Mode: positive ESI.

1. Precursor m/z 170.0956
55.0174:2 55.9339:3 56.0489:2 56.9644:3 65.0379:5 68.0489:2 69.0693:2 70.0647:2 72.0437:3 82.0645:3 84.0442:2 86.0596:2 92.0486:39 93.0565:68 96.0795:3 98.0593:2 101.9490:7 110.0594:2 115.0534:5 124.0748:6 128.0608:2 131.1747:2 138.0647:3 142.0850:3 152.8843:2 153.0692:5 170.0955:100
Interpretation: Assigned ions: 153.0692 C12H9+, 115.0534 C9H7+, 92.0486 C6H6N+, 82.0645 C5H8N+, 65.0379 C5H5+. Composition C12H12N+; not identified further. Likely class: Benzene and substituted derivatives. Estimated probability 1.00. Retention time: 8.4 min.

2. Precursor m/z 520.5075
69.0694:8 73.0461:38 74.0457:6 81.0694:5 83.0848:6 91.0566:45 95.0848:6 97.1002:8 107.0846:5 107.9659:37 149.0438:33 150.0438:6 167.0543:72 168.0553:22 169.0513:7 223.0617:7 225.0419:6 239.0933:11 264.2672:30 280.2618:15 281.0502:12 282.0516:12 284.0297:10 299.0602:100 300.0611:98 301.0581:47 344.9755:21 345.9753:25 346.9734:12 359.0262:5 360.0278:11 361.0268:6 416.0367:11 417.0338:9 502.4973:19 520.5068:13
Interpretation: Fragment formulas: 280.2618 C18H34NO+, 264.2672 C18H34N+. Head-group and chain ions give ceramide: Cer 18:1;O2/16:0, C34H67NO3, [M+H-H2O]+. Retention time: 8.3 min.

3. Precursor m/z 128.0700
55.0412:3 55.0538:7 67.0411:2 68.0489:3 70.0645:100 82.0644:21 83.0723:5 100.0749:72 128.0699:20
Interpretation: Assigned ions: 100.0749 C5H10NO+, 82.0644 C5H8N+, 70.0645 C4H8N+. Composition C6H10NO2+; not identified further. Estimated probability 0.99. Retention time: 8.3 min.

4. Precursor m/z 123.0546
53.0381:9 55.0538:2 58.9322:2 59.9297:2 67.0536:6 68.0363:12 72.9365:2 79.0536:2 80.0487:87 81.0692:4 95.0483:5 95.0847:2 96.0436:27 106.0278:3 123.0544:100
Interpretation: Neutral losses: H3N (ammonia) to 106.0278, CHN (hydrogen cyanide) to 96.0436, CHNO (isocyanic acid) to 80.0487. C6H6N2O, [M+H]+: Nicotinamide or an isomer (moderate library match). NC(=O)c1cccnc1 Alternative with the same formula: Isonicotinamide (NC(=O)c1ccncc1). (Pyridines and derivatives). Retention time: 8.4 min.

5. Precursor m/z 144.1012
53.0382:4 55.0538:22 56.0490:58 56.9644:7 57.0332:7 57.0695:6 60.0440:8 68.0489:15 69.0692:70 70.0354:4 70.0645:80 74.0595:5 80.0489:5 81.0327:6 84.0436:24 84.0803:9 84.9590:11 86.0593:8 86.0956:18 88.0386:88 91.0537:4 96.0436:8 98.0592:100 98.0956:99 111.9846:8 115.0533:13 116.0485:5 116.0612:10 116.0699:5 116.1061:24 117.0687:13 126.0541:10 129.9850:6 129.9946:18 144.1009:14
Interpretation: Fragment formulas: 98.0956 C6H12N+, 98.0592 C5H8NO+. Composition C7H14NO2+; not identified further. Estimated probability 0.99. Retention time: 8.4 min.

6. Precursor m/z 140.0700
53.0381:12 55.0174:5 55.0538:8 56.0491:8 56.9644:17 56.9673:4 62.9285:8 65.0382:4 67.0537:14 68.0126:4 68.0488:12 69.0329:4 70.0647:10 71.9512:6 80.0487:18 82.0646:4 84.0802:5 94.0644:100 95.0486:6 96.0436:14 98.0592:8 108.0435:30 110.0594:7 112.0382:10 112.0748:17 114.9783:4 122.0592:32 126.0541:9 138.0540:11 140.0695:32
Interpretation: Assigned ions: 122.0592 C7H8NO+, 108.0435 C6H6NO+, 94.0644 C6H8N+, 80.0487 C5H6N+. Composition C7H10NO2+; not identified further. Estimated probability 1.00. Retention time: 8.3 min.
Chance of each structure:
- deferiprone, Cc1c(O)c(=O)ccn1C as [M+H]+: 7%
- 5-(hydroxymethyl)-1-methylpyrrole-2-carbaldehyde, Cn1c(C=O)ccc1CO as [M+H]+: 6%
- 1,4-dimethylpyridin-1-ium-2,3-diol, Cc1cc[n+](C)c(O)c1O as [M+H]+: 3%
- something else: 84%

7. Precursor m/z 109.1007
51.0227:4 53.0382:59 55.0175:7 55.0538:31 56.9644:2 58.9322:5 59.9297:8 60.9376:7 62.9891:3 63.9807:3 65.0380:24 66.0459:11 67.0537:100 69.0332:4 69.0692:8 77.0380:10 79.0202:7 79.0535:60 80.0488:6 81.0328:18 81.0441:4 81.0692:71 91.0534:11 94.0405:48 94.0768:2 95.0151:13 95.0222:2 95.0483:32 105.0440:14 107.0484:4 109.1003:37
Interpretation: Peaks explained: 81.0692 C6H9+, 79.0535 C6H7+, 67.0537 C5H7+. Composition C8H13+; not identified further. Estimated probability 0.99. Retention time: 8.3 min.

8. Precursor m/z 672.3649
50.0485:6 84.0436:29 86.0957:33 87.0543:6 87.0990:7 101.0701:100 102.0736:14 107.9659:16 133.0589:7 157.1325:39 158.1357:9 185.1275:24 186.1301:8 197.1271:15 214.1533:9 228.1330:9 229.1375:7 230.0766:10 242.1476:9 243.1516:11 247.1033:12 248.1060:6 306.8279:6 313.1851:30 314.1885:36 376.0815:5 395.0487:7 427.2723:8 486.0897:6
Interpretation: Peaks explained: 197.1271 C10H17N2O2+, 185.1275 C9H17N2O2+, 157.1325 C8H17N2O+, 101.0701 C4H9N2O+, 86.0957 C5H12N+, 84.0436 C4H6NO+. Likely formula C28H49N9O10 ([M+H]+, ion C28H50N9O10+). Likely class: Carboxylic acids and derivatives. Estimated probability 0.95. Retention time: 8.5 min.

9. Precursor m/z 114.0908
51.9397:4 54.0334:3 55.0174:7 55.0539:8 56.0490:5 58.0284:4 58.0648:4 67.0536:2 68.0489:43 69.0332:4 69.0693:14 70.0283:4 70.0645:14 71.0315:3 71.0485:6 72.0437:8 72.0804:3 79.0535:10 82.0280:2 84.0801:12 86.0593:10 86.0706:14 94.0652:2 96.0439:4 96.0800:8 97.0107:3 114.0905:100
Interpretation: Main product ions: 70.0645 C4H8N+, 69.0693 C5H9+, 68.0489 C4H6N+. Composition C6H12NO+; not identified further. Estimated probability 1.00. Retention time: 8.3 min.

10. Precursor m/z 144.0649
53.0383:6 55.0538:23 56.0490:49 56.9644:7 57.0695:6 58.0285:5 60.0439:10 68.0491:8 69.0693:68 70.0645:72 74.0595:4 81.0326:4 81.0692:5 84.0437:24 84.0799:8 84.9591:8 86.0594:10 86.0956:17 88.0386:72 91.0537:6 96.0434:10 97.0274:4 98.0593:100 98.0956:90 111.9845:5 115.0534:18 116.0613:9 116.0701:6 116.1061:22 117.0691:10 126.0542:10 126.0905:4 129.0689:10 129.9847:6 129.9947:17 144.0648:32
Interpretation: Fragment formulas: 98.0593 C5H8NO+, 88.0386 C3H6NO2+, 70.0645 C4H8N+. Composition C6H10NO3+; not identified further. Estimated probability 0.98. Retention time: 8.3 min.

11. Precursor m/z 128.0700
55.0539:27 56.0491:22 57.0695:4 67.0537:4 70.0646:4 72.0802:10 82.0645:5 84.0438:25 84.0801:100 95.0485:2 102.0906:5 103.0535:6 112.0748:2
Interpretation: Fragments: 84.0801 C5H10N+, 84.0438 C4H6NO+, 55.0539 C4H7+. Composition C6H10NO2+; not identified further. Estimated probability 0.99. Retention time: 8.3 min.

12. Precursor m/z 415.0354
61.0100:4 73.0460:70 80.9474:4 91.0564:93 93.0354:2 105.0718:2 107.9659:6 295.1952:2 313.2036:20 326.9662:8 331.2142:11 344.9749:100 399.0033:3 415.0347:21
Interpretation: Not annotated. Retention time: 8.3 min.

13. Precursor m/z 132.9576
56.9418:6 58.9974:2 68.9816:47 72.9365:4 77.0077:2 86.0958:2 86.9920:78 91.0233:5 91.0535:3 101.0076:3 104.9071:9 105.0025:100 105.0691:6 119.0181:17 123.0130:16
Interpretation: No confident match or formula. Retention time: 8.3 min.

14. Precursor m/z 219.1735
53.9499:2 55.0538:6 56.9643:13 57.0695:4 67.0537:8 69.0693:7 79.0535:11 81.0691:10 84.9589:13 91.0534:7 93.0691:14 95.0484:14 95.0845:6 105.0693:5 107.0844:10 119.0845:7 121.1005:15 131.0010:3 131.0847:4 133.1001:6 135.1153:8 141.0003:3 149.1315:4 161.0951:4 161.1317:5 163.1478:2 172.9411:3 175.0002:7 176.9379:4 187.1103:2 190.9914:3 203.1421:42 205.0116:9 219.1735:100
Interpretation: Composition C15H23O+; not identified further. Estimated probability 1.00. Retention time: 8.3 min.
Chance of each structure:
- 3,5-Di-tert-butyl-4-hydroxybenzyl alcohol, CC(C)(C)c1cc(CO)cc(C(C)(C)C)c1O as [M+H-H2O]+: 19%
- Muurolladie-3-One, CC1=CC2C(CC1=O)C(C)=CCC2C(C)C as [M+H]+: 4%
- something else: 77%

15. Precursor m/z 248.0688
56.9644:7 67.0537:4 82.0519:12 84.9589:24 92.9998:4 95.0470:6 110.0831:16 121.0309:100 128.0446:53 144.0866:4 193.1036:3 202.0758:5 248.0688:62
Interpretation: C8H13N3O4S, seen as [M+H]+. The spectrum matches tinidazole, CCS(=O)(=O)CCn1c([N+](=O)[O-])cnc1C (MSI level 2). Belongs to Azoles. Retention time: 8.5 min.

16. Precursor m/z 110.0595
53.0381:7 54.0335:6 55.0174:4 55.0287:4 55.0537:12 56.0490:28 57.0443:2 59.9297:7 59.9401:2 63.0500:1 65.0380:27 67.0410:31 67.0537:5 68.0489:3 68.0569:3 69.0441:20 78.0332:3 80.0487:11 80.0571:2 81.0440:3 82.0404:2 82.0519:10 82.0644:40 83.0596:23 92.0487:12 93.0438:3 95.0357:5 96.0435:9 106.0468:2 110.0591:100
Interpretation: Peaks explained: 82.0644 C5H8N+, 65.0380 C5H5+, 56.0490 C3H6N+. Composition C6H8NO+; not identified further. Estimated probability 1.00. Retention time: 8.4 min.

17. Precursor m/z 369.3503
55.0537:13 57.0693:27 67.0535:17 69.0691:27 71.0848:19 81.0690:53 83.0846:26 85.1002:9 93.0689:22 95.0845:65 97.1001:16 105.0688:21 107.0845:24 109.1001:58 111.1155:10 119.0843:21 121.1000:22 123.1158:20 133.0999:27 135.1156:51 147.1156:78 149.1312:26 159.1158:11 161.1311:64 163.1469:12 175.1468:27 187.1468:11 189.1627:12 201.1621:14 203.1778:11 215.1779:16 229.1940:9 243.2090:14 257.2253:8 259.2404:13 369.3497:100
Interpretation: Composition C27H45+; not identified further. Likely class: Steroids and steroid derivatives. Estimated probability 1.00. Retention time: 8.4 min.

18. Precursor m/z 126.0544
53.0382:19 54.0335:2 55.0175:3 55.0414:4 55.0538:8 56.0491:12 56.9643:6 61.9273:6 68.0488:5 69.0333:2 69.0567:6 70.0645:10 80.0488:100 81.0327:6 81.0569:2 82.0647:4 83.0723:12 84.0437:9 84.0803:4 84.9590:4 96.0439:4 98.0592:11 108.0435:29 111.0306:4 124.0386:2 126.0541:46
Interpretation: Fragments: 108.0435 C6H6NO+, 80.0488 C5H6N+, 56.0491 C3H6N+, 53.0382 C4H5+. Likely formula C6H7NO2 ([M+H]+, ion C6H8NO2+). Estimated probability 0.77. Retention time: 8.3 min.
Chance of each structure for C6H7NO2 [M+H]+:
- 4-Aminocatechol, Nc1ccc(O)c(O)c1: 12%
- 4-iminocyclohexa-1,5-diene-1,3-diol, N=C1C=CC(O)=CC1O: 4%
- 3-aminobenzene-1,2-diol, Nc1cccc(O)c1O: 3%
- something else: 81%

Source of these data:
Sample origin: Homo sapiens
MS platform: Orbitrap Fusion Lumos
This injection: extract: cold ethanol protein precipitation; material: plasma (NIST RM 8231 suite); group: suite 3 material B; method: C18 HSS T3, positive mode
Study: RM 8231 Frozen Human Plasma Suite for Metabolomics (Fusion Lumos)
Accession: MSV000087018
